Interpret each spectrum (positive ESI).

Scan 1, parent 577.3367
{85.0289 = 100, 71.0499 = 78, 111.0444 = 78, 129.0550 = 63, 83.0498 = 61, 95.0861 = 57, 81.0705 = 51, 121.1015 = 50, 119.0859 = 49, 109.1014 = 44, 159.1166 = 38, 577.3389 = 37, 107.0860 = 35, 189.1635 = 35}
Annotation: The ion is C32H49O9+. Retention 435 s.
Peaks:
m/z 71.0499 C4H7O+
m/z 81.0705 C6H9+
m/z 83.0498 C5H7O+
m/z 85.0289 C4H5O2+
m/z 95.0861 C7H11+
m/z 107.0860 C8H11+
m/z 109.1014 C8H13+
m/z 111.0444 C6H7O2+
m/z 119.0859 C9H11+
m/z 121.1015 C9H13+
m/z 129.0550 C6H9O3+
m/z 159.1166 C12H15+
m/z 189.1635 C14H21+
m/z 577.3389 C32H49O9+ precursor

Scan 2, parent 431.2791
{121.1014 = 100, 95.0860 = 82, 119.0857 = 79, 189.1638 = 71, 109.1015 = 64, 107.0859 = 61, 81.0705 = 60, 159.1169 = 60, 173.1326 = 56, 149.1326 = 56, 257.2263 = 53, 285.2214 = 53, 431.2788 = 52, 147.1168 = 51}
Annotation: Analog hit: terpestacin | CC1=CCC2(C)C(=O)C(O)=C(C(C)CO)C2CC=C(C)C(O)CCC(C)=CCC1 | [M+H-H2O]+ | delta +46.0055 | +CH2O2. 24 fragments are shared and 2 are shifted. Ion formula C26H39O5+. The scaffold is a hypothesis. Retention 434 s.
Peaks:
m/z 81.0705 C6H9+
m/z 95.0860 C7H11+
m/z 107.0859 C8H11+
m/z 109.1015 C8H13+
m/z 119.0857 C9H11+
m/z 121.1014 C9H13+
m/z 147.1168 C11H15+
m/z 149.1326 C11H17+
m/z 159.1169 C12H15+
m/z 173.1326 C13H17+
m/z 189.1638 C14H21+
m/z 431.2788 C26H39O5+ precursor

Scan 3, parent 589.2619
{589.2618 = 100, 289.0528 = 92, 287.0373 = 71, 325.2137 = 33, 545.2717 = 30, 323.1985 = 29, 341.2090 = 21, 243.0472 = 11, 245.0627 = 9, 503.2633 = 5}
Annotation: C29H42NaO11+; most likely C29H42O11 as [M+Na]+. No structure assigned. Retention 424 s.
Peaks:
m/z 243.0472 C8H12NaO7+
m/z 245.0627 C8H14NaO7+
m/z 287.0373 C9H12NaO9+
m/z 289.0528 C9H14NaO9+
m/z 323.1985 C20H28NaO2+
m/z 325.2137 C20H30NaO2+
m/z 341.2090 C20H30NaO3+
m/z 545.2717 C28H42NaO9+ (loss of CO2)
m/z 589.2618 C29H42NaO11+ precursor

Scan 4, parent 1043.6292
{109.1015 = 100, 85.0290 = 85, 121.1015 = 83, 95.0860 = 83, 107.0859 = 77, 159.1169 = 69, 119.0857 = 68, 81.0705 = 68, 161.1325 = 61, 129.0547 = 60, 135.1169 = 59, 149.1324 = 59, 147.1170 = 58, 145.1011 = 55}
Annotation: Formula C53H90N2O18 ([M+H]+), rings plus double bonds: 10. No structure assigned. Retention 402 s.
Peaks:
m/z 81.0705 C6H9+
m/z 85.0290 C4H5O2+
m/z 95.0860 C7H11+
m/z 107.0859 C8H11+
m/z 109.1015 C8H13+
m/z 119.0857 C9H11+
m/z 121.1015 C9H13+
m/z 129.0547 C6H9O3+
m/z 135.1169 C10H15+
m/z 145.1011 C11H13+
m/z 147.1170 C11H15+
m/z 149.1324 C11H17+
m/z 159.1169 C12H15+
m/z 161.1325 C12H17+

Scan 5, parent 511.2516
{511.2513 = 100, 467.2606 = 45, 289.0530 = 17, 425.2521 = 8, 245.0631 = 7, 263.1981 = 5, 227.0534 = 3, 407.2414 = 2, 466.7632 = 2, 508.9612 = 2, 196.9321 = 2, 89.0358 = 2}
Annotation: C24H40NaO10+; most likely C24H40O10 as [M+Na]+. No structure assigned. Likely class: Prenol lipids. Retention 391 s.
Peaks:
m/z 227.0534 C8H12NaO6+
m/z 245.0631 C8H14NaO7+
m/z 263.1981 C15H28NaO2+
m/z 289.0530 C9H14NaO9+
m/z 407.2414 C21H36NaO6+
m/z 425.2521 C21H38NaO7+ (loss of C3H2O3)
m/z 467.2606 C23H40NaO8+ (loss of CO2)
m/z 511.2513 C24H40NaO10+ precursor
Ranked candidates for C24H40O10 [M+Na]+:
CC(CCCC1(C)C2CCC1(C)C(O)C2)COC1OC(COC(=O)CC(=O)O)C(O)C(O)C1O (0.24)
not listed (0.76)

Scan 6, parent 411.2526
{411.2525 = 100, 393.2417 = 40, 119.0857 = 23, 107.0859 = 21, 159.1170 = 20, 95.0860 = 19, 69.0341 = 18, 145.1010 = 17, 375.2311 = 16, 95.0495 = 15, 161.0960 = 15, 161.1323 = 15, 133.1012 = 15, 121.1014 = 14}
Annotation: The ion is C26H35O4+. Retention 405 s.
Peaks:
m/z 69.0341 C4H5O+
m/z 95.0495 C6H7O+
m/z 95.0860 C7H11+
m/z 107.0859 C8H11+
m/z 119.0857 C9H11+
m/z 121.1014 C9H13+
m/z 133.1012 C10H13+
m/z 145.1010 C11H13+
m/z 159.1170 C12H15+
m/z 161.0960 C11H13O+
m/z 161.1323 C12H17+
m/z 375.2311 C26H31O2+ (loss of 2 H2O)
m/z 393.2417 C26H33O3+ (loss of H2O)
m/z 411.2525 C26H35O4+ precursor

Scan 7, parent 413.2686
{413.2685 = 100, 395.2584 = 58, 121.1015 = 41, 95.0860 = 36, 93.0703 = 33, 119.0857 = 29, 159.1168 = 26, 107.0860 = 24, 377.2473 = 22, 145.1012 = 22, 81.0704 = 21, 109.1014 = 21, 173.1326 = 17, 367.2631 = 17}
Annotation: The ion is C26H37O4+. Retention 435 s.
Peaks:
m/z 81.0704 C6H9+
m/z 93.0703 C7H9+
m/z 95.0860 C7H11+
m/z 107.0860 C8H11+
m/z 109.1014 C8H13+
m/z 119.0857 C9H11+
m/z 121.1015 C9H13+
m/z 145.1012 C11H13+
m/z 159.1168 C12H15+
m/z 173.1326 C13H17+
m/z 367.2631 C25H35O2+ (loss of CH2O2)
m/z 377.2473 C26H33O2+ (loss of 2 H2O)
m/z 395.2584 C26H35O3+ (loss of H2O)
m/z 413.2685 C26H37O4+ precursor

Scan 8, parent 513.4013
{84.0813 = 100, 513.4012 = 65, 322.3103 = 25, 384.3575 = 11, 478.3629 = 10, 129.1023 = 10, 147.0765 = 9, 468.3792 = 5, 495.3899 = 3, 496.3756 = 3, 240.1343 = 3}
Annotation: C27H53N4O5+; most likely C27H52N4O5 as [M+H]+. No structure assigned. Likely class: Carboxylic acids and derivatives. Retention 437 s.
Peaks:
m/z 84.0813 C5H10N+
m/z 129.1023 C6H13N2O+
m/z 147.0765 C5H11N2O3+
m/z 322.3103 C21H40NO+
m/z 468.3792 C26H50N3O4+ (loss of CH3NO)
m/z 478.3629 C27H48N3O4+ (loss of H2O + NH3)
m/z 513.4012 C27H53N4O5+ precursor
Ranked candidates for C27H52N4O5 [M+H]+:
CCCCCCCCCCCCCCCC(=O)NCCCCC(N)C(=O)NC(CCC(N)=O)C(=O)O (in silico) (0.11)
not listed (0.89)

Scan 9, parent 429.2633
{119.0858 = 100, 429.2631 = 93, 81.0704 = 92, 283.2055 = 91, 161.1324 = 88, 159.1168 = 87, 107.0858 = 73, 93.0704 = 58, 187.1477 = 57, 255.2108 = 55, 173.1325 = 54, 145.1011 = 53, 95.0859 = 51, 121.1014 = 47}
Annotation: The ion is C26H37O5+. Retention 389 s.
Peaks:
m/z 81.0704 C6H9+
m/z 93.0704 C7H9+
m/z 95.0859 C7H11+
m/z 107.0858 C8H11+
m/z 119.0858 C9H11+
m/z 121.1014 C9H13+
m/z 145.1011 C11H13+
m/z 159.1168 C12H15+
m/z 161.1324 C12H17+
m/z 173.1325 C13H17+
m/z 187.1477 C14H19+
m/z 255.2108 C19H27+
m/z 283.2055 C20H27O+
m/z 429.2631 C26H37O5+ precursor

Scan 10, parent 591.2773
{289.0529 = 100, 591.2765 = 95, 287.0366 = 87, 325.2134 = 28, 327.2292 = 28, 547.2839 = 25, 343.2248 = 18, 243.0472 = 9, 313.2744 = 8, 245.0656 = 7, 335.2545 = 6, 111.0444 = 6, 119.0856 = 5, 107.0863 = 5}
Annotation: C29H44NaO11+; most likely C29H44O11 as [M+Na]+. No structure assigned. Retention 432 s.
Peaks:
m/z 107.0863 C8H11+
m/z 111.0444 C6H7O2+
m/z 119.0856 C9H11+
m/z 243.0472 C8H12NaO7+
m/z 245.0656 C10H13O7+
m/z 287.0366 C9H12NaO9+
m/z 289.0529 C9H14NaO9+
m/z 313.2744 C19H37O3+
m/z 325.2134 C20H30NaO2+
m/z 327.2292 C20H32NaO2+
m/z 343.2248 C20H32NaO3+
m/z 591.2765 C29H44NaO11+ precursor

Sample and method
Organism: Capsicum annuum
MS platform: Orbitrap Fusion
Run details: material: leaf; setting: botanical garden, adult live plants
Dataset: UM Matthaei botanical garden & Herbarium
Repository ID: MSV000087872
